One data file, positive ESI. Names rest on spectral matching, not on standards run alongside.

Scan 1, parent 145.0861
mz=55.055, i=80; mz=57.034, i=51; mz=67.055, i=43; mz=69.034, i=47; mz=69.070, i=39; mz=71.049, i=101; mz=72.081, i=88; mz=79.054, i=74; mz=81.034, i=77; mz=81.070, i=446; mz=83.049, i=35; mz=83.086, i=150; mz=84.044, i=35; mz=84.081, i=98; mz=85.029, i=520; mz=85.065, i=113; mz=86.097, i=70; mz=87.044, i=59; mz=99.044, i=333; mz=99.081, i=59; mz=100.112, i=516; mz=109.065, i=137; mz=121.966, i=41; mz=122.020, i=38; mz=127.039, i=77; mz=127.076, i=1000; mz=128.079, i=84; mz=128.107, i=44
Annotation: Ion C7H13O3+, likely [M+H]+ of C7H12O3; structure open. tR 0.6 min.
Chance of each structure for C7H12O3 [M+H]+: 3-(oxolan-2-yl)propanoic acid, O=C(O)CCC1CCCO1 0.06; 5-(2-hydroxypropyl)oxolan-2-one, CC(O)CC1CCC(=O)O1 0.04; other 0.90
Peak formulas, by exact mass: m/z 55.055 C4H7+ (C3H6O3 lost); m/z 57.034 C3H5O+ (C4H8O2 lost); m/z 67.055 C5H7+ (C2H6O3 lost); m/z 69.034 C4H5O+ (C3H8O2 lost); m/z 71.049 C4H7O+ (C3H6O2 lost); m/z 79.054 C6H7+ (CH6O3 lost); m/z 81.034 C5H5O+ (C2H8O2 lost); m/z 81.070 C6H9+ (CH2O2 + H2O lost); m/z 83.086 C6H11+ (CH2O3 lost); m/z 85.029 C4H5O2+ (C3H8O lost); m/z 85.065 C5H9O+ (C2H4O2 lost); m/z 87.044 C4H7O2+ (C3H6O lost); m/z 99.044 C5H7O2+ (C2H6O lost); m/z 99.081 C6H11O+ (CH2O2 lost); m/z 109.065 C7H9O+ (2 H2O lost); m/z 127.076 C7H11O2+ (H2O lost)

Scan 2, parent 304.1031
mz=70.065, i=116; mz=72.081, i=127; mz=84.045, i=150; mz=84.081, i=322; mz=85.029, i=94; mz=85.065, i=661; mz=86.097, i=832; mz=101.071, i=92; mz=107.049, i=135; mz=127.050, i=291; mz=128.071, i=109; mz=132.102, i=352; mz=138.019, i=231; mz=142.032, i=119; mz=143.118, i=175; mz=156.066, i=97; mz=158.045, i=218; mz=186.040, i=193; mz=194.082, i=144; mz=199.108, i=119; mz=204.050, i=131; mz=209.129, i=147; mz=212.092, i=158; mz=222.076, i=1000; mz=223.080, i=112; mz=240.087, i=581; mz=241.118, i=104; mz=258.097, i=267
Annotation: Tentative composition C12H18NO8+. Likely class: Carboxylic acids and derivatives. tR 0.6 min.
Peak formulas, by exact mass: m/z 70.065 C4H8N+; m/z 72.081 C4H10N+; m/z 84.045 C4H6NO+; m/z 84.081 C5H10N+; m/z 85.029 C4H5O2+; m/z 85.065 C5H9O+; m/z 86.097 C5H12N+; m/z 107.049 C7H7O+ (C5H11NO7 lost); m/z 128.071 C6H10NO2+ (C6H8O6 lost); m/z 132.102 C6H14NO2+ (C6H4O6 lost); m/z 138.019 C6H4NO3+ (C6H14O5 lost); m/z 156.066 C7H10NO3+ (C5H8O5 lost); m/z 158.045 C6H8NO4+ (C6H10O4 lost); m/z 186.040 C7H8NO5+ (C5H10O3 lost); m/z 194.082 C10H12NO3+ (C2H6O5 lost); m/z 204.050 C7H10NO6+ (C5H8O2 lost); m/z 212.092 C10H14NO4+ (C2H4O4 lost); m/z 222.076 C11H12NO4+ (CH6O4 lost); m/z 240.087 C11H14NO5+ (CH2O2 + H2O lost); m/z 258.097 C11H16NO6+ (CH2O2 lost)

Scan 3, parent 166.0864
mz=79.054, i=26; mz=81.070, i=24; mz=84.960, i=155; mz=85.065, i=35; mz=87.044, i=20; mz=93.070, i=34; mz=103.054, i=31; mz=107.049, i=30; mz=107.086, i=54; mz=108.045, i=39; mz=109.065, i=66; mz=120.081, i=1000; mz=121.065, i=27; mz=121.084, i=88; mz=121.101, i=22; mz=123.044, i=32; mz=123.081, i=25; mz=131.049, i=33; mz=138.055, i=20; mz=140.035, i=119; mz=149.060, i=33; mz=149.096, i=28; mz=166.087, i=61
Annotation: [M+H]+ of C9H11NO2. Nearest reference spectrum Phenylalanine, c1(CC(N)C(=O)O)ccccc1; the fit is partial, so an isomer is as likely. (Organic acids and derivatives > Carboxylic acids and derivatives). tR 0.7 min.
Peak formulas, by exact mass: m/z 79.054 C6H7+ (C3H5NO2 lost); m/z 93.070 C7H9+ (C2H3NO2 lost); m/z 103.054 C8H7+ (CH5NO2 lost); m/z 107.049 C7H7O+ (C2H5NO lost); m/z 120.081 C8H10N+ (CH2O2 lost); m/z 131.049 C9H7O+ (H2O + NH3 lost); m/z 149.060 C9H9O2+ (NH3 lost); m/z 166.087 C9H12NO2+ precursor

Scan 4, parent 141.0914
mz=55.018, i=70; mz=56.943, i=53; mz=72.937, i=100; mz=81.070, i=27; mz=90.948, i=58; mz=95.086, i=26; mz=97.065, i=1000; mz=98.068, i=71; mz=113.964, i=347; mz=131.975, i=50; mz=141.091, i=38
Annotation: Ion formula C8H13O2+; adduct and structure open. tR 0.7 min.
Chance of each structure for C8H12O2 [M+H]+: ethenyl hex-2-enoate, C=COC(=O)C=CCCC 0.23; 6-ethenoxyhex-1-en-3-one, C=COCCCC(=O)C=C 0.07; CCCC=CC(=O)CC=O (in silico) 0.05; 5-oxooct-6-enal, CC=CC(=O)CCCC=O 0.04; ethenyl 4-methylpent-2-enoate, C=COC(=O)C=CC(C)C 0.04; other 0.57
Peak formulas, by exact mass: m/z 55.018 C3H3O+ (C5H10O lost); m/z 97.065 C6H9O+ (C2H4O lost); m/z 141.091 C8H13O2+ precursor

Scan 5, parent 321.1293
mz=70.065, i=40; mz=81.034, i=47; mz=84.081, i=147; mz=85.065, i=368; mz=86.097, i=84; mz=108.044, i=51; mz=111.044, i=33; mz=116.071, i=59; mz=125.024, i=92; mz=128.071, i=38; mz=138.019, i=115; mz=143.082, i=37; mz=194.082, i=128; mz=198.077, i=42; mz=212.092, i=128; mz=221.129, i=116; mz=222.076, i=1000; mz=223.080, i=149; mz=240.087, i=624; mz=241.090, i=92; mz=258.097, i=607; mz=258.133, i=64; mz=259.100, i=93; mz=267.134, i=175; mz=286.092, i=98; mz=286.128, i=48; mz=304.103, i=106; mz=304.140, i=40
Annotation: Ion C12H21N2O8+, likely [M+NH4]+ of C12H17NO8; structure open. Likely class: Carboxylic acids and derivatives. tR 0.7 min.
Peak formulas, by exact mass: m/z 70.065 C4H8N+; m/z 81.034 C5H5O+; m/z 84.081 C5H10N+; m/z 85.065 C5H9O+; m/z 86.097 C5H12N+; m/z 108.044 C6H6NO+; m/z 116.071 C5H10NO2+; m/z 125.024 C6H5O3+ (C6H16N2O5 lost); m/z 138.019 C6H4NO3+ (C6H17NO5 lost); m/z 194.082 C10H12NO3+ (C2H9NO5 lost); m/z 198.077 C9H12NO4+ (C3H9NO4 lost); m/z 212.092 C10H14NO4+ (C2H7NO4 lost); m/z 222.076 C11H12NO4+ (CH9NO4 lost); m/z 240.087 C11H14NO5+ (CH7NO3 lost); m/z 258.097 C11H16NO6+ (CH5NO2 lost); m/z 286.092 C12H16NO7+ (H2O + NH3 lost); m/z 304.103 C12H18NO8+ (NH3 lost)

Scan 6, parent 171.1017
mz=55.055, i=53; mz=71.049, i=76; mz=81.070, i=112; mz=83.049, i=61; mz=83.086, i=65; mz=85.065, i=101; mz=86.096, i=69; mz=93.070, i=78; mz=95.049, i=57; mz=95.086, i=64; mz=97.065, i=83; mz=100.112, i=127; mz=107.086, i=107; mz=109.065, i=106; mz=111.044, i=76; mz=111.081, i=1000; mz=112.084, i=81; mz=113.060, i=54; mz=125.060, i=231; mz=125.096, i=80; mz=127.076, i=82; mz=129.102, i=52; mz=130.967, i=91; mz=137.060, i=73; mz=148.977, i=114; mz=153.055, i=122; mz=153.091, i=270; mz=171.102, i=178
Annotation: Ion C9H15O3+, likely [M+H]+ of C9H14O3; structure open. tR 0.7 min.
Peak formulas, by exact mass: m/z 55.055 C4H7+ (C5H8O3 lost); m/z 71.049 C4H7O+ (C5H8O2 lost); m/z 81.070 C6H9+ (C3H6O3 lost); m/z 83.049 C5H7O+ (C4H8O2 lost); m/z 83.086 C6H11+ (C3H4O3 lost); m/z 85.065 C5H9O+ (C4H6O2 lost); m/z 93.070 C7H9+ (C2H6O3 lost); m/z 95.049 C6H7O+ (C3H8O2 lost); m/z 95.086 C7H11+ (C2H4O3 lost); m/z 97.065 C6H9O+ (C3H6O2 lost); m/z 107.086 C8H11+ (CH2O2 + H2O lost); m/z 109.065 C7H9O+ (C2H6O2 lost); m/z 111.044 C6H7O2+ (C3H8O lost); m/z 111.081 C7H11O+ (C2H4O2 lost); m/z 113.060 C6H9O2+ (C3H6O lost); m/z 125.060 C7H9O2+ (C2H6O lost); m/z 125.096 C8H13O+ (CH2O2 lost); m/z 127.076 C7H11O2+ (C2H4O lost); m/z 137.060 C8H9O2+ (CH6O lost); m/z 153.091 C9H13O2+ (H2O lost); m/z 171.102 C9H15O3+ precursor

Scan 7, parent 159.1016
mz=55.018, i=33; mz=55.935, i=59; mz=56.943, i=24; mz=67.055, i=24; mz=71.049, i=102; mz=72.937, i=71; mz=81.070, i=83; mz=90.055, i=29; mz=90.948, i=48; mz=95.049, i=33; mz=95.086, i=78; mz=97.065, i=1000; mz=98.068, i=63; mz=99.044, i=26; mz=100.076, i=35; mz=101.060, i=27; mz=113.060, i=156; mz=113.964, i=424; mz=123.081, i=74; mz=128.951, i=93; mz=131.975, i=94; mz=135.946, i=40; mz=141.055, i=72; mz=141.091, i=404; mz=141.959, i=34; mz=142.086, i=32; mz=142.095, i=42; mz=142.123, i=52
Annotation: Ion C8H15O3+, likely [M+H]+ of C8H14O3; structure open. tR 0.7 min.
Peak formulas, by exact mass: m/z 71.049 C4H7O+ (C4H8O2 lost); m/z 81.070 C6H9+ (C2H6O3 lost); m/z 95.086 C7H11+ (CH2O2 + H2O lost); m/z 97.065 C6H9O+ (C2H6O2 lost); m/z 113.060 C6H9O2+ (C2H6O lost); m/z 123.081 C8H11O+ (2 H2O lost); m/z 141.091 C8H13O2+ (H2O lost)

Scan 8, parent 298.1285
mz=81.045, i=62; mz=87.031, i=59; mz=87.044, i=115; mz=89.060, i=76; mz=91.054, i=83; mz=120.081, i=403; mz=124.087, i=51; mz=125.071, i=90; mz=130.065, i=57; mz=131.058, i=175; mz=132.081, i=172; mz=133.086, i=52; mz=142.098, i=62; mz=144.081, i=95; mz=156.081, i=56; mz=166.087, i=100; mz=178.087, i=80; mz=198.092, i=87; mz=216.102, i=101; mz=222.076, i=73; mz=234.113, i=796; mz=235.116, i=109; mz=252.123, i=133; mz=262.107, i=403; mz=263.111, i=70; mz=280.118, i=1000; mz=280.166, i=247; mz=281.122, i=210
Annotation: Ion C14H20NO6+, likely [M+H]+ of C14H19NO6; structure open. Likely class: Carboxylic acids and derivatives. tR 0.7 min.
Chance of each structure for C14H19NO6 [M+H]+: O=C(O)C(Cc1ccccc1)NCC1(O)OCC(O)C1O 0.24; O=C(O)C(Cc1ccccc1)NCC(=O)C(O)C(O)CO 0.19; other 0.57
Peak formulas, by exact mass: m/z 87.044 C4H7O2+; m/z 89.060 C4H9O2+; m/z 91.054 C7H7+; m/z 120.081 C8H10N+ (C6H10O6 lost); m/z 130.065 C9H8N+ (C5H12O6 lost); m/z 132.081 C9H10N+ (C5H10O6 lost); m/z 144.081 C10H10N+ (C4H10O6 lost); m/z 156.081 C11H10N+ (C3H10O6 lost); m/z 166.087 C9H12NO2+ (C5H8O4 lost); m/z 178.087 C10H12NO2+ (C4H8O4 lost); m/z 198.092 C13H12NO+ (CH8O5 lost); m/z 216.102 C13H14NO2+ (CH6O4 lost); m/z 222.076 C11H12NO4+ (C3H8O2 lost); m/z 234.113 C13H16NO3+ (CH2O2 + H2O lost); m/z 252.123 C13H18NO4+ (CH2O2 lost); m/z 262.107 C14H16NO4+ (2 H2O lost); m/z 280.118 C14H18NO5+ (H2O lost)

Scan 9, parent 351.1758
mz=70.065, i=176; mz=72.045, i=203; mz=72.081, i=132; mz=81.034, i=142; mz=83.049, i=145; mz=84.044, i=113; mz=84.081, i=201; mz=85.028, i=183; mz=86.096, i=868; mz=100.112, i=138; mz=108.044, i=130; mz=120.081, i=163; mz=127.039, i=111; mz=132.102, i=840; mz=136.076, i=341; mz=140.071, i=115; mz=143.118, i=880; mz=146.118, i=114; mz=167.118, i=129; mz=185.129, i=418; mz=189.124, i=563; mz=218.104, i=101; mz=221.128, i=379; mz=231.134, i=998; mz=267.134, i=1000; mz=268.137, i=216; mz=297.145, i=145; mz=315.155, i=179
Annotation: Ion C14H27N2O8+, likely [M+H]+ of C14H26N2O8; structure open. Likely class: Carboxylic acids and derivatives. tR 0.8 min.
Peak formulas, by exact mass: m/z 70.065 C4H8N+; m/z 72.045 C3H6NO+; m/z 72.081 C4H10N+; m/z 81.034 C5H5O+; m/z 83.049 C5H7O+; m/z 84.044 C4H6NO+; m/z 84.081 C5H10N+; m/z 85.028 C4H5O2+; m/z 86.096 C5H12N+; m/z 100.112 C6H14N+; m/z 108.044 C6H6NO+; m/z 120.081 C8H10N+; m/z 127.039 C6H7O3+; m/z 132.102 C6H14NO2+; m/z 136.076 C8H10NO+; m/z 140.071 C7H10NO2+; m/z 143.118 C7H15N2O+; m/z 146.118 C7H16NO2+; m/z 167.118 C9H15N2O+ (C5H12O7 lost); m/z 185.129 C9H17N2O2+ (C5H10O6 lost); m/z 189.124 C8H17N2O3+ (C6H10O5 lost); m/z 221.128 C12H17N2O2+ (C2H10O6 lost); m/z 231.134 C10H19N2O4+ (C4H8O4 lost); m/z 267.134 C13H19N2O4+ (CH8O4 lost); m/z 297.145 C14H21N2O5+ (3 H2O lost); m/z 315.155 C14H23N2O6+ (2 H2O lost)

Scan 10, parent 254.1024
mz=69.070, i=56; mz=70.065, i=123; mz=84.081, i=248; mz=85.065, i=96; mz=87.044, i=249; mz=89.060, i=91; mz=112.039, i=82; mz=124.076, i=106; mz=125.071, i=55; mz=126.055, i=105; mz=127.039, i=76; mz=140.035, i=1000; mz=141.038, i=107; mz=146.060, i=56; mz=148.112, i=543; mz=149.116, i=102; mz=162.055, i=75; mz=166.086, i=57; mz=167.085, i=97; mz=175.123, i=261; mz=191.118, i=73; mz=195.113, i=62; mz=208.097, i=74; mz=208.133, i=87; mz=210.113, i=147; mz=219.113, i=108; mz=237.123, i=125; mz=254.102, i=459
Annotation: Ion C12H16NO5+, likely [M+H]+ of C12H15NO5; structure open. tR 0.8 min.
Peak formulas, by exact mass: m/z 69.070 C5H9+ (C7H7NO5 lost); m/z 70.065 C4H8N+ (C8H8O5 lost); m/z 84.081 C5H10N+ (C7H6O5 lost); m/z 85.065 C5H9O+ (C7H7NO4 lost); m/z 87.044 C4H7O2+ (C8H9NO3 lost); m/z 89.060 C4H9O2+ (C8H7NO3 lost); m/z 112.039 C5H6NO2+ (C7H10O3 lost); m/z 124.076 C7H10NO+ (C5H6O4 lost); m/z 126.055 C6H8NO2+ (C6H8O3 lost); m/z 127.039 C6H7O3+ (C6H9NO2 lost); m/z 140.035 C6H6NO3+ (C6H10O2 lost); m/z 146.060 C9H8NO+ (C3H8O4 lost); m/z 148.112 C10H14N+ (C2H2O5 lost); m/z 162.055 C9H8NO2+ (C3H8O3 lost); m/z 166.086 C9H12NO2+ (C3H4O3 lost); m/z 208.097 C11H14NO3+ (CH2O2 lost); m/z 210.113 C11H16NO3+ (CO2 lost); m/z 254.102 C12H16NO5+ precursor

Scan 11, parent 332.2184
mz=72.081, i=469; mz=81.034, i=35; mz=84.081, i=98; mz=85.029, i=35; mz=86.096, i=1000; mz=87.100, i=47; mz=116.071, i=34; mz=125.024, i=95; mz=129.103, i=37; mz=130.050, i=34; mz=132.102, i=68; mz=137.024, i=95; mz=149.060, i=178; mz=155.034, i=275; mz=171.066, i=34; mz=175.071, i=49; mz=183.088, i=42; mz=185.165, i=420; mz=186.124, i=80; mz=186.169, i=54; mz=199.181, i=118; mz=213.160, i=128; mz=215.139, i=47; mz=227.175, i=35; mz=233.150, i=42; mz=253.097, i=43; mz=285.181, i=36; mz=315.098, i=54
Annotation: Ion C15H30N3O5+, likely [M+H]+ of C15H29N3O5; structure open. tR 0.8 min.
Chance of each structure for C15H29N3O5 [M+H]+: Val-Ile-Thr, CCC(C)C(NC(=O)C(N)C(C)C)C(=O)NC(C(=O)O)C(C)O 0.05; Val-Leu-Thr, CC(C)CC(NC(=O)C(N)C(C)C)C(=O)NC(C(=O)O)C(C)O 0.05; other 0.90
Peak formulas, by exact mass: m/z 72.081 C4H10N+; m/z 84.081 C5H10N+; m/z 86.096 C5H12N+; m/z 125.024 C6H5O3+; m/z 132.102 C6H14NO2+; m/z 137.024 C7H5O3+ (C8H25N3O2 lost); m/z 149.060 C9H9O2+ (C6H21N3O3 lost); m/z 155.034 C7H7O4+ (C8H23N3O lost); m/z 175.071 C6H11N2O4+ (C9H19NO lost); m/z 185.165 C10H21N2O+ (C5H9NO4 lost); m/z 186.124 C8H16N3O2+ (C7H14O3 lost); m/z 199.181 C11H23N2O+ (C4H7NO4 lost); m/z 213.160 C11H21N2O2+ (C4H9NO3 lost); m/z 215.139 C10H19N2O3+ (C5H11NO2 lost); m/z 233.150 C10H21N2O4+ (C5H9NO lost)

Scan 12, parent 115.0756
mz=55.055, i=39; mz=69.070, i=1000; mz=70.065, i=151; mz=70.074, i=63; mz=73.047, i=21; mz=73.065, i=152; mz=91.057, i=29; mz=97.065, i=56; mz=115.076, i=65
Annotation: [M+H]+, C6H10O2, CCC1CCC(=O)O1, Gamma-Caprolactone [level 2]. Compound class: Lactones. tR 0.8 min.
Peak formulas, by exact mass: m/z 55.055 C4H7+ (C2H4O2 lost); m/z 69.070 C5H9+ (CH2O2 lost); m/z 73.065 C4H9O+ (C2H2O lost); m/z 97.065 C6H9O+ (H2O lost); m/z 115.076 C6H11O2+ precursor

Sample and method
Source: Homo sapiens
Mass spectrometer: Q Exactive
Study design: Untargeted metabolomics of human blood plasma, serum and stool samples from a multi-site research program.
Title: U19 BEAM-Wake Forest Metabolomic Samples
